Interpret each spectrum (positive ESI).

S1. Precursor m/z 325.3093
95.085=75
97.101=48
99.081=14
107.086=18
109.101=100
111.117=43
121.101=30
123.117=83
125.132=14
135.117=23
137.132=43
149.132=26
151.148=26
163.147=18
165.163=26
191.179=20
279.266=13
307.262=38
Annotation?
Assigned ions: 137.132 C10H17+, 123.117 C9H15+, 111.117 C8H15+, 109.101 C8H13+, 97.101 C7H13+, 95.085 C7H11+. Ion C21H41O2+, likely [M+H]+ of C21H40O2; structure open. Estimated probability 0.90. tR 23.5 min.

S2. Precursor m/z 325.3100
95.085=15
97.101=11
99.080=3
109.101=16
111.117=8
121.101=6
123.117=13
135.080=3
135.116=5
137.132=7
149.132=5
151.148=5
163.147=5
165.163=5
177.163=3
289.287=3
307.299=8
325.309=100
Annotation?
Ion C21H41O2+, likely [M+H]+ of C21H40O2; structure open. Estimated probability 0.91. tR 26.7 min.

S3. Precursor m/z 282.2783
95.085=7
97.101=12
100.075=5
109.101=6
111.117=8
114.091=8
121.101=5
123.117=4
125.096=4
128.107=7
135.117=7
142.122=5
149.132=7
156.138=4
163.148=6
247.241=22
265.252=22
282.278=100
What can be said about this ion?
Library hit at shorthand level: FA 18:1 amide | C18H35NO | [M+H]+. Compound class: fatty acid amide. tR 25.6 min.

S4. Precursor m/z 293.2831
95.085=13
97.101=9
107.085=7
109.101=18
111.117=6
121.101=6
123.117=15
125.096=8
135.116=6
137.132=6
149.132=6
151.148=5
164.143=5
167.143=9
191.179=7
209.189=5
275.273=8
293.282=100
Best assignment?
Ion formula C20H37O+; adduct and structure open. Estimated probability 1.00. tR 26.9 min.

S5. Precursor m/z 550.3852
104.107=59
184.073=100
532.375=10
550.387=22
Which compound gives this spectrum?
Lipid: LPC 20:1 (C28H56NO7P, [M+H]+). tR 25.3 min.

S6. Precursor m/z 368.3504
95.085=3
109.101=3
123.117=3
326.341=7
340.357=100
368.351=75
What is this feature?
Assigned ions: 340.357 C22H46NO+, 326.341 C21H44NO+. Ion formula probably C23H46NO2+. Estimated probability 0.81. tR 26.6 min.

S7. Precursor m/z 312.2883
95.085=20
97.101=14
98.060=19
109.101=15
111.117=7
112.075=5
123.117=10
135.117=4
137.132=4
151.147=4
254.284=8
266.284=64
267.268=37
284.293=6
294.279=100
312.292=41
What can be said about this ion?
Ion C19H38NO2+, likely [M+H]+ of C19H37NO2; structure open. Estimated probability 0.85. tR 24.3 min.

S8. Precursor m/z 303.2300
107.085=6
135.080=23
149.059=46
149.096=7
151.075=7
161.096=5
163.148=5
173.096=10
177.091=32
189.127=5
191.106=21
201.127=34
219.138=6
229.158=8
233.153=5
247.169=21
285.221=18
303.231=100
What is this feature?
Ion formula C20H31O2+; adduct and structure open. Estimated probability 0.99. tR 26.6 min.

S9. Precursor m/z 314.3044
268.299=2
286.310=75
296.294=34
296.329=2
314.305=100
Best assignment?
Peaks explained: 296.294 C19H38NO+, 286.310 C18H40NO+. Ion C19H40NO2+, likely [M+H]+ of C19H39NO2; structure open. Estimated probability 0.82. tR 27.0 min.

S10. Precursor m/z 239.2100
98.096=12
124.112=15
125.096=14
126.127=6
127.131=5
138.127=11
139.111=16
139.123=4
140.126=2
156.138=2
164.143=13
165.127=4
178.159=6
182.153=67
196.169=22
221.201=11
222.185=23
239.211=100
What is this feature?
Peaks explained: 222.185 C14H24NO+, 196.169 C12H22NO+, 182.153 C11H20NO+, 139.111 C9H15O+. Ion C14H27N2O+, likely [M+H]+ of C14H26N2O; structure open. Estimated probability 0.71. tR 26.8 min.

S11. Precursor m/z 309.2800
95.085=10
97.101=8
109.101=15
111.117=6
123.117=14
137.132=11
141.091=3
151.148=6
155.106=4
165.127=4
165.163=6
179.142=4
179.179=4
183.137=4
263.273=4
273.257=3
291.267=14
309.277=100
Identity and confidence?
Ion formula C20H37O2+; adduct and structure open. Estimated probability 1.00. tR 26.6 min.

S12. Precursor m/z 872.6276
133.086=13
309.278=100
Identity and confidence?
Ion C44H90NO15+, likely [M+NH4]+ of C44H86O15; structure open. Estimated probability 0.91. tR 24.2 min.
Chance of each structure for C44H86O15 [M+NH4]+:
  CCCCCCCCC=CCCCCCCCC(=O)OCCOCCOCCOCCOCCOCCOCCOCCOCCOCCOCCOCCOCCO (in silico), p=0.20
  other, p=0.80

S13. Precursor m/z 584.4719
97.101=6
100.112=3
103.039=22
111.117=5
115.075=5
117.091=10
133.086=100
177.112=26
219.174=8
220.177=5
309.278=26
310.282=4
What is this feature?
Assigned ions: 177.112 C8H17O4+, 133.086 C6H13O3+. Ion C30H66NO9+, likely [M+NH4]+ of C30H62O9; structure open. Class: Organooxygen compounds. Estimated probability 0.92. tR 23.8 min.
Chance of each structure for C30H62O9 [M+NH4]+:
  CCCCCCCCCCCCCCOCCOCCOCCOCCOCCOCCOCCOCCO, p=0.58
  other, p=0.42

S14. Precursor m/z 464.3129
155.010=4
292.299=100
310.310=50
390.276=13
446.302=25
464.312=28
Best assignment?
[M+H]+ of LPE O-18:2, C23H46NO6P. Estimated probability 0.95. tR 23.8 min.

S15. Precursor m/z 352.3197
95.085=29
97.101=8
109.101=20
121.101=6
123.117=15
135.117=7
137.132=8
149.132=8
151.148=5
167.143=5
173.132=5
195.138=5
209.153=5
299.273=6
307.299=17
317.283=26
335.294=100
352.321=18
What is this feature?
Fragments: 335.294 C22H39O2+, 317.283 C22H37O+, 95.085 C7H11+. Ion formula C22H42NO2+; adduct and structure open. Estimated probability 0.99. tR 22.7 min.

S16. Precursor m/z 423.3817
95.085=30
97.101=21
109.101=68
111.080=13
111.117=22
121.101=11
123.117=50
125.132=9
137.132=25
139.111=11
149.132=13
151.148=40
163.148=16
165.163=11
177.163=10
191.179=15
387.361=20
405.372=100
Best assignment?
Ion formula C27H51O3+; adduct and structure open. Estimated probability 0.93. tR 26.2 min.

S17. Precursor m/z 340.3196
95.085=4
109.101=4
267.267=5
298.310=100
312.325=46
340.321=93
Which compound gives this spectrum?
Fragment formulas: 312.325 C20H42NO+, 298.310 C19H40NO+, 267.267 C18H35O+, 109.101 C8H13+. Ion formula C21H42NO2+; adduct and structure open. Estimated probability 1.00. tR 23.6 min.
Chance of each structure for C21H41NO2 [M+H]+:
  N-acetyl-N-methyloctadecanamide, CCCCCCCCCCCCCCCCCC(=O)N(C)C(C)=O, p=0.10
  other, p=0.90

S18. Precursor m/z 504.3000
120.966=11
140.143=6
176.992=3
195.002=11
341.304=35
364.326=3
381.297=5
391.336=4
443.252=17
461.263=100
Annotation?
Fragments: 461.263 C21H43NaO7P+, 443.252 C21H41NaO6P+, 341.304 C21H41O3+. [M+Na]+ of LPE 18:0, C23H48NO7P. Estimated probability 0.96. tR 25.4 min.

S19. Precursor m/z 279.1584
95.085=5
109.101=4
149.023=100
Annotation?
Assigned ions: 149.023 C8H5O3+, 109.101 C8H13+, 95.085 C7H11+. Formula C16H22O4, ion [M+H]+. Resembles Dibutyl phthalate (CCCCOC(=O)c1ccccc1C(=O)OCCCC) but not peak for peak; possibly an isomer. (Benzenoids > Benzene and substituted derivatives). tR 24.5 min.

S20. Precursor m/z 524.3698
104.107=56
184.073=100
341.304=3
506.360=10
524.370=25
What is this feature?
Fragments are those of a lysophosphatidylcholine. Mass fits LPC 18:0, C26H54NO7P, as [M+H]+. tR 24.6 min.

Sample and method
Species: Homo sapiens
Acquired on: LTQ Orbitrap Velos
Treatment: mock infection
Time: 0 h
Method: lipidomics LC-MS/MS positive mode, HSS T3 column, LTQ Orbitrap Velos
Material: primary human airway epithelial cells
Study: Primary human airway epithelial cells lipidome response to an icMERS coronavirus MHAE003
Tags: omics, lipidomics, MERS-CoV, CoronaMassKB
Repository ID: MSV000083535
